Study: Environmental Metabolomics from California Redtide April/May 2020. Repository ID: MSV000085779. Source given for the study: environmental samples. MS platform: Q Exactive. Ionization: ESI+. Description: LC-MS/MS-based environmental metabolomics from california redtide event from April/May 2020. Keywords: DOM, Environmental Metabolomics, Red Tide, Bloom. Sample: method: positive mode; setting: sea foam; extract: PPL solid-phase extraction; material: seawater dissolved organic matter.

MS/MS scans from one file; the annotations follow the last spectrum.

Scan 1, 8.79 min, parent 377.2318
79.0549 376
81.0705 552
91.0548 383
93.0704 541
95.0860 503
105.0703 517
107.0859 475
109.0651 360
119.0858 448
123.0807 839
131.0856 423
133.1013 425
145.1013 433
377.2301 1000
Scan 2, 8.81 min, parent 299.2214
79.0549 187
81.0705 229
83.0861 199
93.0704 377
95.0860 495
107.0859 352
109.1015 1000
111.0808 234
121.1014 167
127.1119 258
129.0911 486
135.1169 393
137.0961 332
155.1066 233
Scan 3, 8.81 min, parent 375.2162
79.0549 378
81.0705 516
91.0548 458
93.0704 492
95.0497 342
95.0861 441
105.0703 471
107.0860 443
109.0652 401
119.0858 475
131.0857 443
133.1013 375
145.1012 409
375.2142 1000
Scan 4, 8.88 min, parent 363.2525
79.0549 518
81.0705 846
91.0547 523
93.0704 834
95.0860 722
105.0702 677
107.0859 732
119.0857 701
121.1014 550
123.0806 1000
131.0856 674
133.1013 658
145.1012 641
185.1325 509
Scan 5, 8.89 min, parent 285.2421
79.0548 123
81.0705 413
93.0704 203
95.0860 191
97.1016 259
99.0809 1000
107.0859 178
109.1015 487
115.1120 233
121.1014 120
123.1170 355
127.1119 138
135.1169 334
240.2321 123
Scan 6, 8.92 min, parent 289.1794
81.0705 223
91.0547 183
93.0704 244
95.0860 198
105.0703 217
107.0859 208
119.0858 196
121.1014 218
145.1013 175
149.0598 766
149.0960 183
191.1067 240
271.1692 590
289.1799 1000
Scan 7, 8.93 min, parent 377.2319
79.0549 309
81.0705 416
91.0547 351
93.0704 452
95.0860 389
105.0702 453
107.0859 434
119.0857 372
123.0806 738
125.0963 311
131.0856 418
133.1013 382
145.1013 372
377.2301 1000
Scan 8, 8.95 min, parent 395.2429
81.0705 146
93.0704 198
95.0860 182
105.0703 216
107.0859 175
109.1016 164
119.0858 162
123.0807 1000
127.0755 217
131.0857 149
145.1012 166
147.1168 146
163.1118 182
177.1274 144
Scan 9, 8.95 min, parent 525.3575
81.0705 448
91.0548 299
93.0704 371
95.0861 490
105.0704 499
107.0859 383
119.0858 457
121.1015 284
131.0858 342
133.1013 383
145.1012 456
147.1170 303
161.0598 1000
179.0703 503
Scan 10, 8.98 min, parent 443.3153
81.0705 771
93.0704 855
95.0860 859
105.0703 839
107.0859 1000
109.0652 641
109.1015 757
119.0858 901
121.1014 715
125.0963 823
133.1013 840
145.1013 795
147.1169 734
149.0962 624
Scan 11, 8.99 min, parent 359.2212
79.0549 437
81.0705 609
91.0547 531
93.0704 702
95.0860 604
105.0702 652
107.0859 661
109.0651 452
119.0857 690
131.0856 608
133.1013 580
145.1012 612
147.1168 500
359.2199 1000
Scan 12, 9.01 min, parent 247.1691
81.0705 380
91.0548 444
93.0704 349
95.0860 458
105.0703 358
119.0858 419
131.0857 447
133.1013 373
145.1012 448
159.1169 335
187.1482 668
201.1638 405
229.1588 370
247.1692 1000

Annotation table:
1 (377.2318): No annotation.
2 (299.2214): Composition C17H31O4+; not identified further.
Peak formulas, by exact mass: 79.0549 C6H7+; 81.0705 C6H9+; 83.0861 C6H11+; 93.0704 C7H9+; 95.0860 C7H11+; 107.0859 C8H11+; 109.1015 C8H13+; 111.0808 C7H11O+; 127.1119 C8H15O+; 129.0911 C7H13O2+; 135.1169 C10H15+; 137.0961 C9H13O+; 155.1066 C9H15O2+
3 (375.2162): No confident match or formula.
4 (363.2525): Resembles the [M+H]+ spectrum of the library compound (CC1=CC(=O)C(=O)C(C)CC(CO)C(C)CC2C=C(C)C2CC1, m/z 319.2268); the precursor differs by +C2H4O. Ion C22H35O4+, neutral C22H34O4. The formula is firmer than the structure.
Peak formulas, by exact mass: 79.0549 C6H7+; 81.0705 C6H9+; 91.0547 C7H7+; 93.0704 C7H9+; 95.0860 C7H11+; 105.0702 C8H9+; 107.0859 C8H11+; 119.0857 C9H11+; 185.1325 C14H17+
5 (285.2421): Ion C17H33O3+, likely [M+H]+ of C17H32O3; structure open.
Peak formulas, by exact mass: 79.0548 C6H7+; 81.0705 C6H9+; 93.0704 C7H9+; 95.0860 C7H11+; 97.1016 C7H13+; 99.0809 C6H11O+; 107.0859 C8H11+; 109.1015 C8H13+; 115.1120 C7H15O+; 123.1170 C9H15+; 127.1119 C8H15O+; 135.1169 C10H15+
6 (289.1794): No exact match. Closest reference: FA 18:4+1O, CCC=CCC1C(=O)C=CC1CCCCCCCC(=O)O ([M+H-H2O]+ 275.2006), shifted by +13.9793 (+O -H2). Ion formula C18H25O3+. The formula is firmer than the structure.
Peak formulas, by exact mass: 81.0705 C6H9+; 91.0547 C7H7+; 93.0704 C7H9+; 95.0860 C7H11+; 105.0703 C8H9+; 107.0859 C8H11+; 119.0858 C9H11+; 149.0598 C9H9O2+; 149.0960 C10H13O+; 271.1692 C18H23O2+ (loss of H2O); 289.1799 C18H25O3+ (precursor)
7 (377.2319): No annotation.
8 (395.2429): Ion C22H35O6+, likely [M+H]+ of C22H34O6; structure open.
Peak formulas, by exact mass: 81.0705 C6H9+; 93.0704 C7H9+; 95.0860 C7H11+; 105.0703 C8H9+; 107.0859 C8H11+; 109.1016 C8H13+; 119.0858 C9H11+; 127.0755 C7H11O2+; 147.1168 C11H15+; 163.1118 C11H15O+; 177.1274 C12H17O+
9 (525.3575): Tentative composition C33H49O5+.
Peak formulas, by exact mass: 81.0705 C6H9+; 91.0548 C7H7+; 93.0704 C7H9+; 95.0861 C7H11+; 105.0704 C8H9+; 107.0859 C8H11+; 119.0858 C9H11+; 147.1170 C11H15+; 161.0598 C10H9O2+; 179.0703 C10H11O3+
10 (443.3153): Composition C28H43O4+; not identified further.
Peak formulas, by exact mass: 81.0705 C6H9+; 93.0704 C7H9+; 95.0860 C7H11+; 105.0703 C8H9+; 107.0859 C8H11+; 109.0652 C7H9O+; 109.1015 C8H13+; 119.0858 C9H11+; 125.0963 C8H13O+; 147.1169 C11H15+; 149.0962 C10H13O+
11 (359.2212): C22H30O4, [M+H]+: Canrenoic acid or an isomer (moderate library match). CC12CCC(=O)C=C1C=CC1C2CCC2(C)C1CCC2(O)CCC(=O)O.
Peak formulas, by exact mass: 79.0549 C6H7+; 81.0705 C6H9+; 91.0547 C7H7+; 93.0704 C7H9+; 95.0860 C7H11+; 105.0702 C8H9+; 107.0859 C8H11+; 109.0651 C7H9O+; 119.0857 C9H11+; 147.1168 C11H15+; 359.2199 C22H31O4+ (precursor)
12 (247.1691): Composition C16H23O2+; not identified further.
Peak formulas, by exact mass: 81.0705 C6H9+; 91.0548 C7H7+; 93.0704 C7H9+; 95.0860 C7H11+; 105.0703 C8H9+; 119.0858 C9H11+; 159.1169 C12H15+ (loss of C4H8O2); 187.1482 C14H19+ (loss of C2H4O2); 201.1638 C15H21+ (loss of CH2O2); 229.1588 C16H21O+ (loss of H2O); 247.1692 C16H23O2+ (precursor)
